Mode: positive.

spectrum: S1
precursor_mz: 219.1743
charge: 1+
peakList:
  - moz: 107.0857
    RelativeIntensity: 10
    ann: "C8H11+"
  - moz: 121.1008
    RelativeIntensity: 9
    ann: "C9H13+"
  - moz: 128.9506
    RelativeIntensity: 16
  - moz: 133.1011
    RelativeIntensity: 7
    ann: "C10H13+"
  - moz: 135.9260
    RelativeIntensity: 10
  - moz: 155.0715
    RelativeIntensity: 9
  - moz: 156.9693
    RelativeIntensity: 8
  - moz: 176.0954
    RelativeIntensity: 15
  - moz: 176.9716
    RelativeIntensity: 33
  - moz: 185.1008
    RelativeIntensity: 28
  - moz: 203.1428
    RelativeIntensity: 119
    ann: "C14H19O+"
  - moz: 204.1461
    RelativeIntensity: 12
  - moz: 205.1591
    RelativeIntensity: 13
    ann: "C14H21O+"
  - moz: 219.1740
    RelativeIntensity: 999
    ann: "C15H23O+ (precursor)"
Assignment: Ion formula C15H23O+; adduct and structure open. Retention 18.9 min.
Ranked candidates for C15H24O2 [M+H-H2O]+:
3,5-Di-tert-butyl-4-hydroxybenzyl alcohol, CC(C)(C)c1cc(CO)cc(C(C)(C)C)c1O, p=29%
2,6-di-tert-butyl-4-methoxyphenol, COc1cc(C(C)(C)C)c(O)c(C(C)(C)C)c1, p=5%
not listed, p=66%

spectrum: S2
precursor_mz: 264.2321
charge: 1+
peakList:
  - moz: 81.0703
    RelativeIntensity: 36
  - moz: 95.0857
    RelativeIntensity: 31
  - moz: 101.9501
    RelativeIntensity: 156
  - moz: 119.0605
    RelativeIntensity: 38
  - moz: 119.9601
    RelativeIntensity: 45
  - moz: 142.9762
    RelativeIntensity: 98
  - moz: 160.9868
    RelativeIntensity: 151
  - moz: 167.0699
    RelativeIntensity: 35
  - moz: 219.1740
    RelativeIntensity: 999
    ann: "C15H23O+"
  - moz: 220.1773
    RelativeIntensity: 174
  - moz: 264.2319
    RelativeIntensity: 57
    ann: "C17H30NO+ (precursor)"
Assignment: Ion formula C17H30NO+; adduct and structure open. Likely class: Benzene and substituted derivatives. Retention 18.9 min.

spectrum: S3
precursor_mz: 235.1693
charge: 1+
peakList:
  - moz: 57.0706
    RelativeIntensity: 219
    ann: "C4H9+"
  - moz: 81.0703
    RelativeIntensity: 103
    ann: "C6H9+"
  - moz: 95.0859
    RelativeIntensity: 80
    ann: "C7H11+"
  - moz: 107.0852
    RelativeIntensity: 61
    ann: "C8H11+"
  - moz: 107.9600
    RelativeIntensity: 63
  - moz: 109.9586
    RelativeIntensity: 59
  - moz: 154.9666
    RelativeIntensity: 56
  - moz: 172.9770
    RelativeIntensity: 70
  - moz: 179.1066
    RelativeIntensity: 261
    ann: "C11H15O2+"
  - moz: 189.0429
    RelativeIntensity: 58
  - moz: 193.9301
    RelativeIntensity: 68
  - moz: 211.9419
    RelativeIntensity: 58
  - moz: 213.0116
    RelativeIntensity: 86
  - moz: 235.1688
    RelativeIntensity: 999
    ann: "C15H23O2+ (precursor)"
Assignment: Ion formula C15H23O2+; adduct and structure open. Retention 19.0 min.

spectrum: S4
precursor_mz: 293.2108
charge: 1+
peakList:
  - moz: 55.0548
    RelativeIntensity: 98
    ann: "C4H7+"
  - moz: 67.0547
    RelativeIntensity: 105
    ann: "C5H7+"
  - moz: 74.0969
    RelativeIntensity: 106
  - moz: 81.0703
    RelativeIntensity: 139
    ann: "C6H9+"
  - moz: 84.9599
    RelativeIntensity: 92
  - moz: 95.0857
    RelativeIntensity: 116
    ann: "C7H11+"
  - moz: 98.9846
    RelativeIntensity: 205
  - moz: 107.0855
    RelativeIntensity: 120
    ann: "C8H11+"
  - moz: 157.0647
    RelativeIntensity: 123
    ann: "C11H9O+"
  - moz: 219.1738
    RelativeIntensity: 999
    ann: "C15H23O+"
  - moz: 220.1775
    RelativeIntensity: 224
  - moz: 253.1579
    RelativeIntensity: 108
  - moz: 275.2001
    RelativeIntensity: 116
    ann: "C18H27O2+"
  - moz: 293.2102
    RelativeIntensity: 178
    ann: "C18H29O3+ (precursor)"
Assignment: Ion formula C18H29O3+; adduct and structure open. Retention 19.3 min.

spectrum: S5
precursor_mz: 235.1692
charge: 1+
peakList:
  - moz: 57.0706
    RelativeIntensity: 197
    ann: "C4H9+"
  - moz: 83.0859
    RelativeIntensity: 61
    ann: "C6H11+"
  - moz: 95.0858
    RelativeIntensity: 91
    ann: "C7H11+"
  - moz: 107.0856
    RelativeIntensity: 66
    ann: "C8H11+"
  - moz: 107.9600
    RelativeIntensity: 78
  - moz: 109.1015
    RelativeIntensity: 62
    ann: "C8H13+"
  - moz: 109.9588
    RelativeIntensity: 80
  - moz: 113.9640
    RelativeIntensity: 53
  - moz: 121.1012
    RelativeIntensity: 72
    ann: "C9H13+"
  - moz: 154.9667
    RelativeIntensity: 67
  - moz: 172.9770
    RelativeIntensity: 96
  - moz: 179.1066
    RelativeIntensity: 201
    ann: "C11H15O2+"
  - moz: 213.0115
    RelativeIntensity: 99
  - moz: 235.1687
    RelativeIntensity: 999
    ann: "C15H23O2+ (precursor)"
Assignment: Ion formula C15H23O2+; adduct and structure open. Retention 19.3 min.

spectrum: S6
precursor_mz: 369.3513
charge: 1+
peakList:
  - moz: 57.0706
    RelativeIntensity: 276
    ann: "C4H9+"
  - moz: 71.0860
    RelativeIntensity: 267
    ann: "C5H11+"
  - moz: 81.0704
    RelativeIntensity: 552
    ann: "C6H9+"
  - moz: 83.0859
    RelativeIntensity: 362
    ann: "C6H11+"
  - moz: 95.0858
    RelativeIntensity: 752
    ann: "C7H11+"
  - moz: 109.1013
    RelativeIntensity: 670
    ann: "C8H13+"
  - moz: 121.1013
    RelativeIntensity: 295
    ann: "C9H13+"
  - moz: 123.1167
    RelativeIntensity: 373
    ann: "C9H15+"
  - moz: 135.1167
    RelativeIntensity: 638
    ann: "C10H15+"
  - moz: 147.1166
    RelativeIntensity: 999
    ann: "C11H15+"
  - moz: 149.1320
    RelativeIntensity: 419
    ann: "C11H17+"
  - moz: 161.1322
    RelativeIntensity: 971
    ann: "C12H17+"
  - moz: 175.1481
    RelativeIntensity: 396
    ann: "C13H19+"
  - moz: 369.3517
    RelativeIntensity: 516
    ann: "C27H45+ (precursor)"
Assignment: Ion formula C27H45+; adduct and structure open. Retention 19.0 min.

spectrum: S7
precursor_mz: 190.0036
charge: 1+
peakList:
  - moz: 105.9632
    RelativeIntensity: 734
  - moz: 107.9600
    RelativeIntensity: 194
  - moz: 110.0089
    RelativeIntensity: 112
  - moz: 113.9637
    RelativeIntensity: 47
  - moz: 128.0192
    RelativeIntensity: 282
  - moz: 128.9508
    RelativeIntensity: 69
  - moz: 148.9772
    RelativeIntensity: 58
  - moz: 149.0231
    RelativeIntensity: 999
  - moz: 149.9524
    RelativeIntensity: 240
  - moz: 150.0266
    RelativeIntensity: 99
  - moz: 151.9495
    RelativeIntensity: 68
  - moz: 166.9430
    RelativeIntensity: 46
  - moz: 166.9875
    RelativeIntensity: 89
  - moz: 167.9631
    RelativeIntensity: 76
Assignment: Not annotated. Retention 19.5 min.

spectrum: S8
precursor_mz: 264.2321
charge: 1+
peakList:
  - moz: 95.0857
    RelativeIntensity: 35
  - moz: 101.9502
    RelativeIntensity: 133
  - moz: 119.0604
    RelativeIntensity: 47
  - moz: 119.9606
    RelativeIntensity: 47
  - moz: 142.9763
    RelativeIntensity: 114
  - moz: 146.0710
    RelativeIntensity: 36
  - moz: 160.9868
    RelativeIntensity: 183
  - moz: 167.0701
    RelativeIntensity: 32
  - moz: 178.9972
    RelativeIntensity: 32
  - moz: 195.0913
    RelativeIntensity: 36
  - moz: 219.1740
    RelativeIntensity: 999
    ann: "C15H23O+"
  - moz: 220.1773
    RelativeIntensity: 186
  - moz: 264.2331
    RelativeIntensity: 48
    ann: "C17H30NO+ (precursor)"
Assignment: Ion formula C17H30NO+; adduct and structure open. Retention 19.2 min.

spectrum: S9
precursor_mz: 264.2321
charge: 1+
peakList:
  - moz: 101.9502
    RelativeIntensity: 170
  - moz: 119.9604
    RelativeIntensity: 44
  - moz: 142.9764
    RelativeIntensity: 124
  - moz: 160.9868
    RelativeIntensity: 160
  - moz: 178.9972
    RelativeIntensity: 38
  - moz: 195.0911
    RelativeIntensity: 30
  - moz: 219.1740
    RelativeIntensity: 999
    ann: "C15H23O+"
  - moz: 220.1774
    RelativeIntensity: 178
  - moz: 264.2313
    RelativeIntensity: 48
    ann: "C17H30NO+ (precursor)"
Assignment: Ion formula C17H30NO+; adduct and structure open. Retention 19.1 min.

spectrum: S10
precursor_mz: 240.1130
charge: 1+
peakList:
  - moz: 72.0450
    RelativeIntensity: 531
    ann: "C3H6NO+"
  - moz: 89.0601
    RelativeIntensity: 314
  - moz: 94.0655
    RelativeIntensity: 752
    ann: "C6H8N+"
  - moz: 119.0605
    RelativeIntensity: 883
    ann: "C7H7N2+"
  - moz: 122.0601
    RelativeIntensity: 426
    ann: "C7H8NO+"
  - moz: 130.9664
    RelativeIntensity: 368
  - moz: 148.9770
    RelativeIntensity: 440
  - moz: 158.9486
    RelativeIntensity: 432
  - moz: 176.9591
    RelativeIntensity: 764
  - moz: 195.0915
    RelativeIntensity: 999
    ann: "C13H11N2+"
  - moz: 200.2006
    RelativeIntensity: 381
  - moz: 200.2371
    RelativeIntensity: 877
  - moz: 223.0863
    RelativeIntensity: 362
    ann: "C14H11N2O+"
  - moz: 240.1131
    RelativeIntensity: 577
    ann: "C14H14N3O+ (precursor)"
Assignment: Likely formula C14H13N3O ([M+H]+, ion C14H14N3O+). Retention 18.9 min.

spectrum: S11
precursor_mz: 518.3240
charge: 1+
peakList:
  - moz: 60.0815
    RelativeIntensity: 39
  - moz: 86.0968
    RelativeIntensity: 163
    ann: "C5H12N+"
  - moz: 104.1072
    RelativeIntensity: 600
    ann: "C5H14NO+"
  - moz: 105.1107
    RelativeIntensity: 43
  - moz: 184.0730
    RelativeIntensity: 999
    ann: "C5H15NO4P+"
  - moz: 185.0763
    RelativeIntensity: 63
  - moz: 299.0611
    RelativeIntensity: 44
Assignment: Fragments are those of a lysophosphatidylcholine. Mass fits LPC 18:3, C26H48NO7P, as [M+H]+. Retention 19.3 min.

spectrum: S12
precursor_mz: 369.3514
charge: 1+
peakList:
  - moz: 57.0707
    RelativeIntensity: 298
    ann: "C4H9+"
  - moz: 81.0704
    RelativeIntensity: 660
    ann: "C6H9+"
  - moz: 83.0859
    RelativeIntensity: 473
    ann: "C6H11+"
  - moz: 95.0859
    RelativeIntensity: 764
    ann: "C7H11+"
  - moz: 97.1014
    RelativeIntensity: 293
    ann: "C7H13+"
  - moz: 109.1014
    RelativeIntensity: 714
    ann: "C8H13+"
  - moz: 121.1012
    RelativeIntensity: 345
    ann: "C9H13+"
  - moz: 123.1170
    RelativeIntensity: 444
    ann: "C9H15+"
  - moz: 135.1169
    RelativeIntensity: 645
    ann: "C10H15+"
  - moz: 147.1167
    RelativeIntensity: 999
    ann: "C11H15+"
  - moz: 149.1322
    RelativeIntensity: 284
    ann: "C11H17+"
  - moz: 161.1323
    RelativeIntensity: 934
    ann: "C12H17+"
  - moz: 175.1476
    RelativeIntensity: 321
    ann: "C13H19+"
  - moz: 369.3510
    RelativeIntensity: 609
    ann: "C27H45+ (precursor)"
Assignment: Ion formula C27H45+; adduct and structure open. Likely class: Steroids and steroid derivatives. Retention 19.2 min.

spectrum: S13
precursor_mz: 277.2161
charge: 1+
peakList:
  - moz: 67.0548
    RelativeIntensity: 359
    ann: "C5H7+"
  - moz: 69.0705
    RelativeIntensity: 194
    ann: "C5H9+"
  - moz: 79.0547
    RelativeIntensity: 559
    ann: "C6H7+"
  - moz: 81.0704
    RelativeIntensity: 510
    ann: "C6H9+"
  - moz: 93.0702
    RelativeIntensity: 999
    ann: "C7H9+"
  - moz: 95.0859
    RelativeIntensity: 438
    ann: "C7H11+"
  - moz: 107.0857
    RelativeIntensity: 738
    ann: "C8H11+"
  - moz: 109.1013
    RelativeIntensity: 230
    ann: "C8H13+"
  - moz: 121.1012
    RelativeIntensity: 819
    ann: "C9H13+"
  - moz: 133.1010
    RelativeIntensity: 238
    ann: "C10H13+"
  - moz: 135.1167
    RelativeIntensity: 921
    ann: "C10H15+"
  - moz: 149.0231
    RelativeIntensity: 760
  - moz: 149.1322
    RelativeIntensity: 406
    ann: "C11H17+"
  - moz: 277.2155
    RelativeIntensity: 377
    ann: "C18H29O2+ (precursor)"
Assignment: Ion formula C18H29O2+; adduct and structure open. Retention 19.1 min.

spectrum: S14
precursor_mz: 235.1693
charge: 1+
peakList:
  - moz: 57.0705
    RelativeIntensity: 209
    ann: "C4H9+"
  - moz: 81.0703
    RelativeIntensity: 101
    ann: "C6H9+"
  - moz: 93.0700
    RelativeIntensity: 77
    ann: "C7H9+"
  - moz: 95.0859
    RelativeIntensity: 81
    ann: "C7H11+"
  - moz: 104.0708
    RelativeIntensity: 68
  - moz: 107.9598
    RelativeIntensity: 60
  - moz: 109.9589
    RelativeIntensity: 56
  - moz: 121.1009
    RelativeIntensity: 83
    ann: "C9H13+"
  - moz: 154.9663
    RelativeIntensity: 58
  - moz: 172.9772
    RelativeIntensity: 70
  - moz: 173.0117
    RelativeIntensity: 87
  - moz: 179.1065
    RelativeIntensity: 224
    ann: "C11H15O2+"
  - moz: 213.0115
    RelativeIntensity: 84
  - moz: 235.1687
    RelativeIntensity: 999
    ann: "C15H23O2+ (precursor)"
Assignment: Ion formula C15H23O2+; adduct and structure open. Retention 19.1 min.
Ranked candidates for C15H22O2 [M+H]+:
Polygodial, CC1(C)CCCC2(C)C(C=O)C(C=O)=CCC12, p=24%
Artemisinic acid, C=C(C(=O)O)C1CCC(C)C2CCC(C)=CC12, p=3%
not listed, p=73%

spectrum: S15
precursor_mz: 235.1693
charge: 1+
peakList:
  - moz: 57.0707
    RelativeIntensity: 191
    ann: "C4H9+"
  - moz: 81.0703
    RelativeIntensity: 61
    ann: "C6H9+"
  - moz: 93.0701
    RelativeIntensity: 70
    ann: "C7H9+"
  - moz: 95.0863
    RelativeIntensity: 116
    ann: "C7H11+"
  - moz: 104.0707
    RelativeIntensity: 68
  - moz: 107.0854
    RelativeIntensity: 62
    ann: "C8H11+"
  - moz: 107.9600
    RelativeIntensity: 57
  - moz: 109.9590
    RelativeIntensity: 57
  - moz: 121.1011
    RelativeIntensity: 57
    ann: "C9H13+"
  - moz: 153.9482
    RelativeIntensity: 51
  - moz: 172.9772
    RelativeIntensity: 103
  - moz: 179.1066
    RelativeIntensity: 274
    ann: "C11H15O2+"
  - moz: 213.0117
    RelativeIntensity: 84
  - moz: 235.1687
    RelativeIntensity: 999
    ann: "C15H23O2+ (precursor)"
Assignment: Ion formula C15H23O2+; adduct and structure open. Retention 19.5 min.

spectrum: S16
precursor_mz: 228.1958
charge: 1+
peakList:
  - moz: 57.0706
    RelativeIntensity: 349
    ann: "C4H9+"
  - moz: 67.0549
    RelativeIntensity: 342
    ann: "C5H7+"
  - moz: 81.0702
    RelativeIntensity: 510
    ann: "C6H9+"
  - moz: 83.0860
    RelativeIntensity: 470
    ann: "C6H11+"
  - moz: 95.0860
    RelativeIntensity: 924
    ann: "C7H11+"
  - moz: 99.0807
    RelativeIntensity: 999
    ann: "C6H11O+"
  - moz: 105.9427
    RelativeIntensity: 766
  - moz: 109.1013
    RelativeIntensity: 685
    ann: "C8H13+"
  - moz: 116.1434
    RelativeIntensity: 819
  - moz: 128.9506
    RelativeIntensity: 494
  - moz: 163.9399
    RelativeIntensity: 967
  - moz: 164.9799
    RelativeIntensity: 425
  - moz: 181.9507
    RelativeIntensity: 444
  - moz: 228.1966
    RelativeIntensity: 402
    ann: "C13H26NO2+ (precursor)"
Assignment: Ion formula C13H26NO2+; adduct and structure open. Retention 19.4 min.

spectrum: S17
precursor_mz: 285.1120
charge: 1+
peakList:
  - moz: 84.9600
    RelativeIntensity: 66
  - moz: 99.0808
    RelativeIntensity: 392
    ann: "C6H11O+"
  - moz: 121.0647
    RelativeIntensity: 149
    ann: "C8H9O+"
  - moz: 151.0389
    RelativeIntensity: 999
    ann: "C8H7O3+"
  - moz: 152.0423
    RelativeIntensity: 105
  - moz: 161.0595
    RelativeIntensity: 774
    ann: "C10H9O2+"
  - moz: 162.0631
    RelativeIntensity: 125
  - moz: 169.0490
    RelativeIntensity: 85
    ann: "C8H9O4+"
  - moz: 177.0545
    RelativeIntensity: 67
    ann: "C10H9O3+"
  - moz: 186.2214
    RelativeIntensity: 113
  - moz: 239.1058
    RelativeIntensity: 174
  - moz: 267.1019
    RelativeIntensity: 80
    ann: "C17H15O3+"
  - moz: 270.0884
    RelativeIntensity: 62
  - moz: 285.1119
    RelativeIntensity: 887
    ann: "C17H17O4+ (precursor)"
Assignment: Likely formula C17H16O4 ([M+H]+, ion C17H17O4+). Retention 19.3 min.
Ranked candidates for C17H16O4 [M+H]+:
Isoliquiritigenin 4,4'-dimethyl ether, COc1ccc(C=CC(=O)c2ccc(OC)cc2O)cc1, p=6%
COc1ccc(C2CC(=O)c3ccc(OC)cc3O2)cc1, p=4%
not listed, p=90%

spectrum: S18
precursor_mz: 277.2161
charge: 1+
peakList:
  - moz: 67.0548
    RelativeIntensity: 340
    ann: "C5H7+"
  - moz: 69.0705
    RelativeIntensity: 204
    ann: "C5H9+"
  - moz: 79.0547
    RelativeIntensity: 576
    ann: "C6H7+"
  - moz: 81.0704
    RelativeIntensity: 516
    ann: "C6H9+"
  - moz: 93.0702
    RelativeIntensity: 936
    ann: "C7H9+"
  - moz: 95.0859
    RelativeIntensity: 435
    ann: "C7H11+"
  - moz: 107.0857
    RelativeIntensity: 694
    ann: "C8H11+"
  - moz: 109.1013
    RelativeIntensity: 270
    ann: "C8H13+"
  - moz: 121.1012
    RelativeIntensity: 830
    ann: "C9H13+"
  - moz: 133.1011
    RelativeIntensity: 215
    ann: "C10H13+"
  - moz: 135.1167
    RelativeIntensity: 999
    ann: "C10H15+"
  - moz: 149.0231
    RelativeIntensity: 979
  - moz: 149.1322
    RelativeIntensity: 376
    ann: "C11H17+"
  - moz: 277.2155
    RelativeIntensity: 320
    ann: "C18H29O2+ (precursor)"
Assignment: Ion formula C18H29O2+; adduct and structure open. Likely class: Fatty Acyls. Retention 18.9 min.

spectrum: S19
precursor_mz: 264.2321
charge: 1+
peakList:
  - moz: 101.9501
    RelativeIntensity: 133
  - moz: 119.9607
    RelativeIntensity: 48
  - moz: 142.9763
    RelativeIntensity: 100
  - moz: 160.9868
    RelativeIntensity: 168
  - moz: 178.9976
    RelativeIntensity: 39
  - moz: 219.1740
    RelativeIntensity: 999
    ann: "C15H23O+"
  - moz: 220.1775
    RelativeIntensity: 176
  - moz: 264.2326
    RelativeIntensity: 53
    ann: "C17H30NO+ (precursor)"
Assignment: Ion formula C17H30NO+; adduct and structure open. Retention 19.4 min.

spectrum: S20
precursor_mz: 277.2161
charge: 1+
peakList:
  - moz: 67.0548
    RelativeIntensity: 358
    ann: "C5H7+"
  - moz: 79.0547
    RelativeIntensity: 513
    ann: "C6H7+"
  - moz: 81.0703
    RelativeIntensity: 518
    ann: "C6H9+"
  - moz: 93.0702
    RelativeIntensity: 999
    ann: "C7H9+"
  - moz: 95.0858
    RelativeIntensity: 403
    ann: "C7H11+"
  - moz: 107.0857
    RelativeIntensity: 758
    ann: "C8H11+"
  - moz: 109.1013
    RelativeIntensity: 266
    ann: "C8H13+"
  - moz: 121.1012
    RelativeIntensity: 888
    ann: "C9H13+"
  - moz: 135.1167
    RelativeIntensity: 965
    ann: "C10H15+"
  - moz: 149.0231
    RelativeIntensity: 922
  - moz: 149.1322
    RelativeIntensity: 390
    ann: "C11H17+"
  - moz: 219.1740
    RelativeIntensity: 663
    ann: "C15H23O+"
  - moz: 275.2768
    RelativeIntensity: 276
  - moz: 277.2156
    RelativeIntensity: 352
    ann: "C18H29O2+ (precursor)"
Assignment: Ion formula C18H29O2+; adduct and structure open. Retention 19.4 min.

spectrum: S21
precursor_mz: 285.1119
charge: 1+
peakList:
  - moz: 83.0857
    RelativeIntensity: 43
    ann: "C6H11+"
  - moz: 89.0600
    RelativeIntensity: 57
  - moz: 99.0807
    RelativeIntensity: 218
    ann: "C6H11O+"
  - moz: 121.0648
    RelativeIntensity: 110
    ann: "C8H9O+"
  - moz: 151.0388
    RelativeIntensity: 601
    ann: "C8H7O3+"
  - moz: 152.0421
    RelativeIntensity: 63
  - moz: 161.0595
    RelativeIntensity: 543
    ann: "C10H9O2+"
  - moz: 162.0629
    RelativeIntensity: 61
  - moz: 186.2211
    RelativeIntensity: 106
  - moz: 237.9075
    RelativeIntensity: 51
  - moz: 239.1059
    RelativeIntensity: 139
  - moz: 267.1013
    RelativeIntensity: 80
    ann: "C17H15O3+"
  - moz: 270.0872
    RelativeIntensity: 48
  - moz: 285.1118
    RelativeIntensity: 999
    ann: "C17H17O4+ (precursor)"
Assignment: Likely formula C17H16O4 ([M+H]+, ion C17H17O4+). Retention 19.1 min.
Ranked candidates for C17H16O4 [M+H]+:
Isoliquiritigenin 4,4'-dimethyl ether, COc1ccc(C=CC(=O)c2ccc(OC)cc2O)cc1, p=6%
COc1ccc(C2CC(=O)c3ccc(OC)cc3O2)cc1, p=4%
not listed, p=90%

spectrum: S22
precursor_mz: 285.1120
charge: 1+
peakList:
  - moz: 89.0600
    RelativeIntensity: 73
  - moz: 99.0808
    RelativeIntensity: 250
    ann: "C6H11O+"
  - moz: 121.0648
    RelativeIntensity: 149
    ann: "C8H9O+"
  - moz: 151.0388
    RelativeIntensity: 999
    ann: "C8H7O3+"
  - moz: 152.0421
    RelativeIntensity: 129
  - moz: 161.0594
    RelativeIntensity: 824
    ann: "C10H9O2+"
  - moz: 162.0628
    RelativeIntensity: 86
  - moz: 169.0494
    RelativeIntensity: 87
    ann: "C8H9O4+"
  - moz: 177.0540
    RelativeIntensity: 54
    ann: "C10H9O3+"
  - moz: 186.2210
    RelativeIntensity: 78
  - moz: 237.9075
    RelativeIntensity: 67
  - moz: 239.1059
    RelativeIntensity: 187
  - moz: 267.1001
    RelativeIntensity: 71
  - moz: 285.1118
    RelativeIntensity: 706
    ann: "C17H17O4+ (precursor)"
Assignment: Likely formula C17H16O4 ([M+H]+, ion C17H17O4+). Retention 19.5 min.
Ranked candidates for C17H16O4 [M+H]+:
Isoliquiritigenin 4,4'-dimethyl ether, COc1ccc(C=CC(=O)c2ccc(OC)cc2O)cc1, p=6%
COc1ccc(C2CC(=O)c3ccc(OC)cc3O2)cc1, p=4%
not listed, p=90%

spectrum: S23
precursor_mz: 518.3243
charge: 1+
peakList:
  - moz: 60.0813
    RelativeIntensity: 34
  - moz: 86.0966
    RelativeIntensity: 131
    ann: "C5H12N+"
  - moz: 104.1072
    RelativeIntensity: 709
    ann: "C5H14NO+"
  - moz: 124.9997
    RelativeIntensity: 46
    ann: "C2H6O4P+"
  - moz: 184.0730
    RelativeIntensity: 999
    ann: "C5H15NO4P+"
  - moz: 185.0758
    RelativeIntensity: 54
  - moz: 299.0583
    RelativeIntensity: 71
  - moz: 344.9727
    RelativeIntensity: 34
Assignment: lysophosphatidylcholine; LPC 18:3; C26H48NO7P; [M+H]+. The chain is known only by its carbons and double bonds. Retention 19.4 min.

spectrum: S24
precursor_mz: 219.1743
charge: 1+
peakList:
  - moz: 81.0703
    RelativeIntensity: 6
    ann: "C6H9+"
  - moz: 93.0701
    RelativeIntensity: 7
    ann: "C7H9+"
  - moz: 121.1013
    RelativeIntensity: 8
    ann: "C9H13+"
  - moz: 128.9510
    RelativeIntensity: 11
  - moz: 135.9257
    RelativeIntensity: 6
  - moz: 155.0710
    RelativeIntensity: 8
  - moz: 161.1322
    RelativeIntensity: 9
    ann: "C12H17+"
  - moz: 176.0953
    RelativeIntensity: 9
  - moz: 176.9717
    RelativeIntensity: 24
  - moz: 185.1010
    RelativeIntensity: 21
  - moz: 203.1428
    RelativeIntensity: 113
    ann: "C14H19O+"
  - moz: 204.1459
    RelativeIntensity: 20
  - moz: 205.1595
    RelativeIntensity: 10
    ann: "C14H21O+"
  - moz: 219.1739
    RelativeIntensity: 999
    ann: "C15H23O+ (precursor)"
Assignment: Ion formula C15H23O+; adduct and structure open. Retention 19.5 min.
Ranked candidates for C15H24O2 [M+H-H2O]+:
3,5-Di-tert-butyl-4-hydroxybenzyl alcohol, CC(C)(C)c1cc(CO)cc(C(C)(C)C)c1O, p=29%
2,6-di-tert-butyl-4-methoxyphenol, COc1cc(C(C)(C)C)c(O)c(C(C)(C)C)c1, p=5%
not listed, p=66%

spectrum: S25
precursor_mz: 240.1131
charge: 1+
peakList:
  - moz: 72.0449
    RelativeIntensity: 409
    ann: "C3H6NO+"
  - moz: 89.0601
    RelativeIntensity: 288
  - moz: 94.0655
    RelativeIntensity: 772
    ann: "C6H8N+"
  - moz: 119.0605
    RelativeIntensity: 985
    ann: "C7H7N2+"
  - moz: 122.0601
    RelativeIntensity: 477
    ann: "C7H8NO+"
  - moz: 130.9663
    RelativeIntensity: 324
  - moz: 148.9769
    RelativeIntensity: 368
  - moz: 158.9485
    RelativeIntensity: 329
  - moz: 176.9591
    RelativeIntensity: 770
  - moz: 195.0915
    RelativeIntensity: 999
    ann: "C13H11N2+"
  - moz: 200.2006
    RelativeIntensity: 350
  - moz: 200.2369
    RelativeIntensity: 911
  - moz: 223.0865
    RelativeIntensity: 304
    ann: "C14H11N2O+"
  - moz: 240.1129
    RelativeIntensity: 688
    ann: "C14H14N3O+ (precursor)"
Assignment: Likely formula C14H13N3O ([M+H]+, ion C14H14N3O+). Retention 19.1 min.

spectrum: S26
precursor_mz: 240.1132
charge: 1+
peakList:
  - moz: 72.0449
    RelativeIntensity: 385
    ann: "C3H6NO+"
  - moz: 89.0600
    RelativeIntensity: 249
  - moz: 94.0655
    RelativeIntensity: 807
    ann: "C6H8N+"
  - moz: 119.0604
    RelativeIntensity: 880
    ann: "C7H7N2+"
  - moz: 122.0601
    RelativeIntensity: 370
    ann: "C7H8NO+"
  - moz: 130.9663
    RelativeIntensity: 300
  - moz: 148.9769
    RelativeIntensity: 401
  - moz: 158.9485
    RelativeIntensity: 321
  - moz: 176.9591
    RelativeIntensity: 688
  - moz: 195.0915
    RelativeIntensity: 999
    ann: "C13H11N2+"
  - moz: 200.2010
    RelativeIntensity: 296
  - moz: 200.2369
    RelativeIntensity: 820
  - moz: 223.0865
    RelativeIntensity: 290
    ann: "C14H11N2O+"
  - moz: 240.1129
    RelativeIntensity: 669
    ann: "C14H14N3O+ (precursor)"
Assignment: Likely formula C14H13N3O ([M+H]+, ion C14H14N3O+). Retention 19.3 min.

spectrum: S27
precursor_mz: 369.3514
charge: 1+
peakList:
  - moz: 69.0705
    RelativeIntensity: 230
    ann: "C5H9+"
  - moz: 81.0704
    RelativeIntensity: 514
    ann: "C6H9+"
  - moz: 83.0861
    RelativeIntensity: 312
    ann: "C6H11+"
  - moz: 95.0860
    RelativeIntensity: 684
    ann: "C7H11+"
  - moz: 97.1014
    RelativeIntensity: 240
    ann: "C7H13+"
  - moz: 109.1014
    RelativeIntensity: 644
    ann: "C8H13+"
  - moz: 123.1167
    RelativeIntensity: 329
    ann: "C9H15+"
  - moz: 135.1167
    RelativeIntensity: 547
    ann: "C10H15+"
  - moz: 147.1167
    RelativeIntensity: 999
    ann: "C11H15+"
  - moz: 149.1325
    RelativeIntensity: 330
    ann: "C11H17+"
  - moz: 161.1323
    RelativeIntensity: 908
    ann: "C12H17+"
  - moz: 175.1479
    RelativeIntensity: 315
    ann: "C13H19+"
  - moz: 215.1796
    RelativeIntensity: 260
    ann: "C16H23+"
  - moz: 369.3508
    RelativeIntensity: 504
    ann: "C27H45+ (precursor)"
Assignment: Ion formula C27H45+; adduct and structure open. Likely class: Steroids and steroid derivatives. Retention 19.4 min.

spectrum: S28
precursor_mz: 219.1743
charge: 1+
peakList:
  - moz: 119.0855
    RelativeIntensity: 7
    ann: "C9H11+"
  - moz: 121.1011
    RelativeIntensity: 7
    ann: "C9H13+"
  - moz: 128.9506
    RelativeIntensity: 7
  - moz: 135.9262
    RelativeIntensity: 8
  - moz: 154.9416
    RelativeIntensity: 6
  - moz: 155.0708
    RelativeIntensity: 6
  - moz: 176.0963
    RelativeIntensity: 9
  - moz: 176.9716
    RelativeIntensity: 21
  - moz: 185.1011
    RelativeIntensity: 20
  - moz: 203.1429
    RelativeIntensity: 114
    ann: "C14H19O+"
  - moz: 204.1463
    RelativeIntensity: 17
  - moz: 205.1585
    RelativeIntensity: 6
    ann: "C14H21O+"
  - moz: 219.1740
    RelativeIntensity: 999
    ann: "C15H23O+ (precursor)"
Assignment: Ion formula C15H23O+; adduct and structure open. Retention 19.3 min.
Ranked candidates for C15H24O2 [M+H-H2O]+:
3,5-Di-tert-butyl-4-hydroxybenzyl alcohol, CC(C)(C)c1cc(CO)cc(C(C)(C)C)c1O, p=29%
2,6-di-tert-butyl-4-methoxyphenol, COc1cc(C(C)(C)C)c(O)c(C(C)(C)C)c1, p=5%
not listed, p=66%

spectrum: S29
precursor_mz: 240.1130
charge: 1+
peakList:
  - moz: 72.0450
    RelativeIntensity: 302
    ann: "C3H6NO+"
  - moz: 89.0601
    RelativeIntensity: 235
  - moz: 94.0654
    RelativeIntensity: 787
    ann: "C6H8N+"
  - moz: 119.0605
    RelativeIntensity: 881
    ann: "C7H7N2+"
  - moz: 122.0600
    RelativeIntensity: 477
    ann: "C7H8NO+"
  - moz: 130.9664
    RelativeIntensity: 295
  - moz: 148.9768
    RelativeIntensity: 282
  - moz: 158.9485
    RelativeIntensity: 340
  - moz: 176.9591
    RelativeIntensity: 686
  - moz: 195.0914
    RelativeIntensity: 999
    ann: "C13H11N2+"
  - moz: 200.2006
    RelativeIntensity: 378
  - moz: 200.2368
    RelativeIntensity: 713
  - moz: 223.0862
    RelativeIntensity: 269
    ann: "C14H11N2O+"
  - moz: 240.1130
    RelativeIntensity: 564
    ann: "C14H14N3O+ (precursor)"
Assignment: Likely formula C14H13N3O ([M+H]+, ion C14H14N3O+). Retention 19.5 min.

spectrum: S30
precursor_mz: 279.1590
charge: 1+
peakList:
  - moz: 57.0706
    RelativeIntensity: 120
    ann: "C4H9+"
  - moz: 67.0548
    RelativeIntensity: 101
    ann: "C5H7+"
  - moz: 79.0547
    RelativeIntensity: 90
    ann: "C6H7+"
  - moz: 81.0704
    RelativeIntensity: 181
    ann: "C6H9+"
  - moz: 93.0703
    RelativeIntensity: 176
    ann: "C7H9+"
  - moz: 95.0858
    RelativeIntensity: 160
    ann: "C7H11+"
  - moz: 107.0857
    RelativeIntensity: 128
    ann: "C8H11+"
  - moz: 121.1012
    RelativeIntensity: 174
    ann: "C9H13+"
  - moz: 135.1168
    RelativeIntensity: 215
    ann: "C10H15+"
  - moz: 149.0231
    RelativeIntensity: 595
    ann: "C8H5O3+"
  - moz: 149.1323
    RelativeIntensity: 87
    ann: "C11H17+"
  - moz: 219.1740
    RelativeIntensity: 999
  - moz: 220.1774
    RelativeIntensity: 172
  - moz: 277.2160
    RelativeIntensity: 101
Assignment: Likely formula C16H22O4 ([M+H]+, ion C16H23O4+). Retention 19.2 min.
Ranked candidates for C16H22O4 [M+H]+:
Dibutyl phthalate, CCCCOC(=O)c1ccccc1C(=O)OCCCC, p=18%
Diisobutyl phthalate, CC(C)COC(=O)c1ccccc1C(=O)OCC(C)C, p=6%
MEHP, CCCCC(CC)COC(=O)c1ccccc1C(=O)O, p=3%
not listed, p=73%

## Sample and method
Organism or sample type: Nelumbo nucifera
Acquired on: Q Exactive
Study design: Lotus leaf (Nelumbinis Folium) was analysed by LC-MS/MS for a GNPS molecular networking workshop.
Material: leaf
Method: Q Exactive
Data set: Workshop molecular network
